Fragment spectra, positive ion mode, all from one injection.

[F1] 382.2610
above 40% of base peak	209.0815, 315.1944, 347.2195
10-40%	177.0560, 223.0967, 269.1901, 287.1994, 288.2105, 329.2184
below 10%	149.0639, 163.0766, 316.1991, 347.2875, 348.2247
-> No confident match or formula. RT 4.0 min.

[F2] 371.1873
above 40% of base peak	265.1577 [C19H21O+ (C3H6O4 lost)], 311.1656 [C20H23O3+ (C2H4O2 lost)], 371.1827 [precursor]
10-40%	109.0671, 157.1055, 173.1317 [C13H17+ (C9H10O5 lost)], 223.1475 [C17H19+ (C5H8O5 lost)], 233.1335 [C18H17+ (C4H10O5 lost)], 247.1486 [C19H19+ (C3H8O5 lost)], 268.2627, 275.1450, 283.1695 [C19H23O2+ (C3H4O3 lost)], 293.1549 [C20H21O2+ (C2H6O3 lost)], 312.1704
-> Composition C22H27O5+; not identified further. Estimated probability 0.97. RT 4.3 min.

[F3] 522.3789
above 40% of base peak	469.3302 [C30H45O4+ (2 H2O + NH3 lost)], 487.3390 [C30H47O5+ (H2O + NH3 lost)], 505.3470
10-40%	207.1731 [C14H23O+], 237.1869, 451.3182 [C30H43O3+ (H9NO3 lost)], 453.3344, 468.3209 [C30H44O4+•], 470.3322, 471.3470, 486.3271, 488.3423, 504.3419 [C30H48O6+•]
below 10%	506.3524
-> Ion C30H52NO6+, likely [M+NH4]+ of C30H48O6; structure open. Estimated probability 0.91. RT 4.3 min.

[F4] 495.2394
above 40% of base peak	105.0334 [C7H5O+], 313.1796 [C20H25O3+ (C9H10O4 lost)]
10-40%	201.1278 [C14H17O+], 215.1414, 225.1292, 257.1904 [C18H25O+], 267.1739 [C19H23O+], 285.1841 [C19H25O2+], 295.1707 [C20H23O2+], 459.3123, 459.3468, 460.3156, 477.3455, 495.2403 [precursor]
-> Composition C29H35O7+; not identified further. Estimated probability 0.99. RT 4.4 min.

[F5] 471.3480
above 40% of base peak	471.3472 [precursor]
10-40%	435.3265 [C30H43O2+ (2 H2O lost)], 453.3050, 453.3346 [C30H45O3+ (H2O lost)]
below 10%	109.1031, 207.1715, 251.1630 [C15H23O3+], 435.2868, 436.3271, 437.3024 [C29H41O3+ (CH6O lost)], 454.3345, 455.2773, 455.3156 [C29H43O4+ (CH4 lost)], 455.3531
-> Composition C30H47O4+; not identified further. Estimated probability 0.98. RT 4.4 min.

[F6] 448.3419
above 40% of base peak	413.3045 [C27H41O3+ (H2O + NH3 lost)], 431.3139 [C27H43O4+ (NH3 lost)]
10-40%	395.2942 [C27H39O2+ (2 H2O + NH3 lost)], 413.2696, 414.3069, 430.3034, 432.3242 [C27H44O4+•], 448.3428 [precursor]
below 10%	207.1756 [C14H23O+], 249.1849 [C16H25O2+ (C11H21NO2 lost)], 371.2613, 395.2527, 412.2953, 429.3018
-> Ion C27H46NO4+, likely [M+NH4]+ of C27H42O4; structure open. Estimated probability 0.95. RT 4.5 min.

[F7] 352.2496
above 40% of base peak	147.1170 [C11H15+], 299.2030, 301.2166, 317.2113 [C20H29O3+ (H2O + NH3 lost)], 335.2220 [C20H31O4+ (NH3 lost)]
10-40%	145.1015 [C11H13+], 159.1173 [C12H15+ (C8H19NO4 lost)], 169.1025, 171.1171 [C13H15+ (C7H19NO4 lost)], 177.0554 [C10H9O3+ (C10H25NO lost)], 185.1358, 189.1264 [C13H17O+ (C7H17NO3 lost)], 197.1293, 289.2161 [C19H29O2+ (CH5NO2 lost)]
-> Composition C20H34NO4+; not identified further. Estimated probability 0.99. RT 4.5 min.

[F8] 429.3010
above 40% of base peak	411.2892 [C27H39O3+ (H2O lost)], 429.2988 [precursor]
10-40%	393.2785 [C27H37O2+ (2 H2O lost)], 413.2672 [C26H37O4+ (CH4 lost)]
below 10%	109.0992, 121.1005, 135.1170, 163.1108 [C11H15O+], 179.1067 [C11H15O2+], 205.1593 [C14H21O+], 383.2808, 395.2604 [C26H35O3+ (CH6O lost)], 412.2950, 413.2997
-> Composition C27H41O4+; not identified further. Estimated probability 0.93. RT 4.6 min.

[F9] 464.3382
above 40% of base peak	411.2893 [C27H39O3+ (2 H2O + NH3 lost)], 429.2985 [C27H41O4+ (H2O + NH3 lost)], 447.3082 [C27H43O5+ (NH3 lost)]
10-40%	430.2993, 446.2945, 448.3102, 464.3381 [precursor]
below 10%	109.1020 [C8H13+], 383.2932 [C26H39O2+ (CH7NO3 lost)], 393.2761, 401.2999, 412.2902, 428.2881, 446.3242 [C27H44NO4+ (H2O lost)]
-> Composition C27H46NO5+; not identified further. Estimated probability 0.99. RT 4.6 min.

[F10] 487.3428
above 40% of base peak	469.3295 [C30H45O4+ (H2O lost)], 471.3097 [C29H43O5+ (CH4 lost)], 487.3416 [precursor]
10-40%	451.3194 [C30H43O3+ (2 H2O lost)], 452.3229, 453.2991 [C29H41O4+ (CH6O lost)], 470.2971, 470.3322
below 10%	109.0996, 433.3064, 435.2920, 435.3234, 439.3195 [C29H43O3+ (CH4O2 lost)], 451.2837
-> Composition C30H47O5+; not identified further. Estimated probability 0.93. RT 4.7 min.

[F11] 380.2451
above 40% of base peak	313.1777, 317.2108 [C20H29O3+ (CH5NO2 lost)], 331.1900 [C20H27O4+ (CH7NO lost)], 345.2048 [C21H29O4+ (H2O + NH3 lost)], 363.2152 [C21H31O5+ (NH3 lost)]
10-40%	207.0640 [C11H11O4+ (C10H23NO lost)], 285.1839 [C19H25O2+ (C2H9NO3 lost)], 295.1666, 318.2124, 327.1978
below 10%	303.1937 [C19H27O3+ (C2H7NO2 lost)], 332.1924, 346.2106, 364.2215
-> Ion C21H34NO5+, likely [M+NH4]+ of C21H30O5; structure open. Estimated probability 0.99. RT 4.7 min.

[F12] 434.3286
above 40% of base peak	399.2874 [C26H39O3+ (H2O + NH3 lost)], 417.2979 [C26H41O4+ (NH3 lost)]
10-40%	381.2745, 397.3080, 398.3083, 399.2531, 415.3185, 416.3190, 418.3052 [C26H42O4+•]
below 10%	121.1021, 163.1481, 175.1483, 400.2630, 400.2805
-> Composition C26H44NO4+; not identified further. Estimated probability 0.97. RT 4.7 min.
Chance of each structure for C26H40O4 [M+NH4]+: 8% CC=C1C(=O)C2C(CCC3(C)C(C(C)CCC(=O)O)CCC23)C2(C)CCC(O)CC12; 5% CCC1C(=O)C2C3CCC(C(C)CCC(=O)O)C3(C)CCC2C2(C)CCC(=O)CC12 (in silico); 5% CC(CCC(=O)O)C1CCC2C3C(CC(=O)C12C)C1(C)CCC(=O)CC1CC3(C)C; 82% something else

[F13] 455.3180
above 40% of base peak	439.2828 [C28H39O4+ (CH4 lost)], 455.3163 [precursor]
10-40%	437.3046 [C29H41O3+ (H2O lost)], 437.3388
below 10%	109.0998, 187.1500, 205.1562, 217.1226 [C14H17O2+], 419.2865, 419.3149, 421.2703, 438.2774, 438.3124 [C29H42O3+•], 438.3440
-> Composition C29H43O4+; not identified further. Estimated probability 0.96. RT 4.8 min.

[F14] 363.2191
above 40% of base peak	207.0641 [C11H11O4+ (C10H20O lost)], 293.2068, 313.1791 [C20H25O3+ (CH6O2 lost)], 317.2130 [C20H29O3+ (CH2O2 lost)], 331.1900 [C20H27O4+ (CH4O lost)], 345.2063 [C21H29O4+ (H2O lost)], 363.2186 [precursor]
10-40%	95.0864 [C7H11+], 231.0988, 285.1823, 327.1946 [C21H27O3+ (2 H2O lost)], 327.2392, 329.2477, 347.2615
-> Composition C21H31O5+; not identified further. Estimated probability 0.92. RT 4.8 min.

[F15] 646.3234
above 40% of base peak	105.0327 [C7H5O+], 249.1635 [C19H21+], 277.1547, 295.1680 [C20H23O2+], 417.2051, 435.2118 [C19H33NO10+•]
10-40%	211.1102, 227.1402, 237.1249, 239.1401, 267.1731 [C19H23O+], 313.1772, 418.2084, 537.2465 [C31H37O8+ (C3H11NO3 lost)]
-> Composition C34H48NO11+; not identified further. Estimated probability 0.95. RT 4.8 min.

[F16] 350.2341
above 40% of base peak	84.0445, 275.1613, 332.2199 [C20H30NO3+ (H2O lost)]
10-40%	164.1064 [C10H14NO+ (C10H18O3 lost)], 175.1474, 176.1509, 257.1512, 297.1828, 314.1847, 314.2065, 315.1962 [C20H27O3+ (H2O + NH3 lost)], 315.2242, 333.2068 [C20H29O4+ (NH3 lost)], 350.2302 [precursor]
-> Composition C20H32NO4+; not identified further. Estimated probability 0.95. RT 4.9 min.

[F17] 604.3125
above 40% of base peak	293.1514, 311.1623 [C20H23O3+]
10-40%	223.1113 [C16H15O+], 227.1085, 247.1467 [C19H19+], 265.1546, 283.1635, 312.1647, 353.1727 [C22H25O4+]
below 10%	161.0944, 189.0891, 267.1373 [C18H19O2+], 275.1388, 393.1954
-> Ion C32H46NO10+, likely [M+NH4]+ of C32H42O10; structure open. Estimated probability 0.97. RT 5.0 min.

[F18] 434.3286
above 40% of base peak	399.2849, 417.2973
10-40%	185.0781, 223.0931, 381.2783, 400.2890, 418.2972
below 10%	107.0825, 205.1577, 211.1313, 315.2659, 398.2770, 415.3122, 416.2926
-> Unknown. RT 5.0 min.

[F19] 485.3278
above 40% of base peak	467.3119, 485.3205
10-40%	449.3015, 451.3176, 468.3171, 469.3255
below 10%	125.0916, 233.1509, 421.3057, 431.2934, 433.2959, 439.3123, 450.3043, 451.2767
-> Not annotated. RT 5.1 min.

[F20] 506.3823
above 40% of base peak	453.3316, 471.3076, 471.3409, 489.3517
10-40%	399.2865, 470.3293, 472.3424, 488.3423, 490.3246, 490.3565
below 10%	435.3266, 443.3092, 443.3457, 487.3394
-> No confident match or formula. RT 5.1 min.

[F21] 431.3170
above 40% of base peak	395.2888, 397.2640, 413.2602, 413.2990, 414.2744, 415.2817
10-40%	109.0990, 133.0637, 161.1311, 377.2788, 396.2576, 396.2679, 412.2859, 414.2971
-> Unknown. RT 5.2 min.

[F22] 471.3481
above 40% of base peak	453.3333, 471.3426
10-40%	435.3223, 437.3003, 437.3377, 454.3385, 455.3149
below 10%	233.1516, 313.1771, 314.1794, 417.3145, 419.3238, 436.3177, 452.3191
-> Unknown. RT 5.3 min.

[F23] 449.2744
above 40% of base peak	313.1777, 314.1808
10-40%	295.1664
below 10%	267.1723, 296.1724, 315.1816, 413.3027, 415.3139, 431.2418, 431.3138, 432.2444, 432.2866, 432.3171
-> Not annotated. RT 5.3 min.

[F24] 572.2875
above 40% of base peak	105.0326 [C7H5O+], 313.1772, 495.2358 [C29H35O7+ (C2H7NO2 lost)]
10-40%	135.0779, 197.1326 [C15H17+], 215.1442 [C15H19O+], 225.1262 [C16H17O+], 239.1416 [C17H19O+], 257.1865, 267.1727 [C19H23O+], 285.1824, 295.1654, 373.1988 [C22H29O5+ (C9H13NO4 lost)], 496.2328 [C28H34NO7+ (C3H8O2 lost)]
-> Ion C31H42NO9+, likely [M+NH4]+ of C31H38O9; structure open. Estimated probability 0.91. RT 5.4 min.

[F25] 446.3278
above 40% of base peak	411.2899 [C27H39O3+ (H2O + NH3 lost)], 429.2995 [C27H41O4+ (NH3 lost)]
10-40%	393.2787 [C27H37O2+ (2 H2O + NH3 lost)], 430.3031, 446.3297 [precursor]
below 10%	399.2872 [C26H39O3+ (CH5NO lost)], 410.2824, 411.2469, 412.2956, 413.3046, 427.2944, 427.3298, 428.2892
-> Ion C27H44NO4+, likely [M+NH4]+ of C27H40O4; structure open. Estimated probability 0.92. RT 5.5 min.

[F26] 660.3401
above 40% of base peak	249.1625 [C19H21+], 277.1580 [C20H21O+], 295.1683 [C20H23O2+], 417.2052, 435.2169 [C27H31O5+]
10-40%	105.0340 [C7H5O+], 171.1152, 227.1420 [C16H19O+], 237.1265 [C17H17O+], 259.1465 [C20H19+], 267.1739 [C19H23O+], 296.1706, 313.1795 [C20H25O3+], 537.2477
-> Ion C35H50NO11+, likely [M+NH4]+ of C35H46O11; structure open. Estimated probability 0.98. RT 5.5 min.

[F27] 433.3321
above 40% of base peak	207.1736 [C14H23O+], 397.3099 [C27H41O2+ (2 H2O lost)], 415.3204 [C27H43O3+ (H2O lost)], 433.3303 [precursor]
10-40%	187.1518, 189.1633, 397.2735, 398.2690, 398.3137, 399.2836, 415.2856, 416.2837, 416.3217, 417.2985 [C26H41O4+ (CH4 lost)]
-> Composition C27H45O4+; not identified further. Estimated probability 0.96. RT 5.5 min.

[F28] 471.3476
above 40% of base peak	471.3456 [precursor]
10-40%	435.3242 [C30H43O2+ (2 H2O lost)], 453.2988, 453.3340 [C30H45O3+ (H2O lost)], 455.3143 [C29H43O4+ (CH4 lost)]
below 10%	175.1469, 187.1486 [C14H19+], 207.1720, 233.1533 [C15H21O2+], 435.2893, 437.3006, 437.3421, 454.3047, 454.3387
-> Composition C30H47O4+; not identified further. Estimated probability 0.95. RT 5.6 min.

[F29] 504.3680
above 40% of base peak	469.3293 [C30H45O4+ (H2O + NH3 lost)], 487.3380
10-40%	451.3189 [C30H43O3+ (2 H2O + NH3 lost)], 455.3501, 470.3332, 486.3314 [C30H46O5+•], 488.3430, 504.3634 [precursor]
below 10%	233.1552, 423.3227, 441.3333, 452.3268, 468.3211, 485.3235
-> Ion C30H50NO5+, likely [M+NH4]+ of C30H46O5; structure open. Estimated probability 0.95. RT 5.6 min.

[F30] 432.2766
above 40% of base peak	267.1738 [C19H23O+ (C6H15NO4 lost)], 279.1729, 297.1840 [C20H25O2+ (C5H13NO3 lost)]
10-40%	185.0954 [C13H13O+], 209.1315 [C16H17+], 215.1057 [C14H15O2+], 237.1272 [C17H17O+ (C8H21NO4 lost)], 249.1631, 269.1886 [C19H25O+ (C6H13NO4 lost)], 298.1862, 379.2293, 397.2806, 397.3072, 415.2827
-> Ion C25H38NO5+, likely [M+NH4]+ of C25H34O5; structure open. Estimated probability 0.93. RT 5.7 min.

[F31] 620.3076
above 40% of base peak	293.1522 [C20H21O2+], 311.1629 [C20H23O3+]
10-40%	161.0954 [C11H13O+], 265.1565, 275.1423 [C20H19O+], 283.1692 [C19H23O2+]
below 10%	83.0475, 157.1013 [C12H13+], 185.0949 [C13H13O+], 201.0886, 233.1339 [C18H17+], 247.1442, 251.1409, 543.2551
-> Ion C32H46NO11+, likely [M+NH4]+ of C32H42O11; structure open. Likely class: Prenol lipids. Estimated probability 0.95. RT 5.7 min.

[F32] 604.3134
above 40% of base peak	293.1537 [C20H21O2+], 311.1631 [C20H23O3+]
10-40%	161.0959 [C11H13O+], 247.1454, 265.1572 [C19H21O+], 275.1414 [C20H19O+], 283.1685 [C19H23O2+], 312.1642
below 10%	145.1006 [C11H13+], 223.1115 [C16H15O+], 227.1045, 233.1312 [C18H17+], 237.1616, 251.1423 [C18H19O+]
-> Ion C32H46NO10+, likely [M+NH4]+ of C32H42O10; structure open. Likely class: Prenol lipids. Estimated probability 0.98. RT 5.8 min.

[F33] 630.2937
above 40% of base peak	105.0327 [C7H5O+], 265.1588 [C19H21O+], 311.1637 [C20H23O3+], 353.1717
10-40%	195.1159 [C15H15+], 223.1462, 237.1271 [C17H17O+], 247.1466 [C19H19+], 251.1391, 283.1668, 293.1521 [C20H21O2+], 354.1801, 371.1859 [C22H27O5+], 595.2538 [C33H39O10+ (H2O + NH3 lost)]
-> Ion C33H44NO11+, likely [M+NH4]+ of C33H40O11; structure open. Estimated probability 0.98. RT 5.8 min.

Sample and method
Source given for the study: eudicotyledons
Mass spectrometer: Maxis II q-TOF
Preparation in this study: Plant extracts analysed on a Maxis II q-TOF with MS2 acquisition; solvent blanks and pooled QC injections interspersed.
Dataset: Various plant parts
Repository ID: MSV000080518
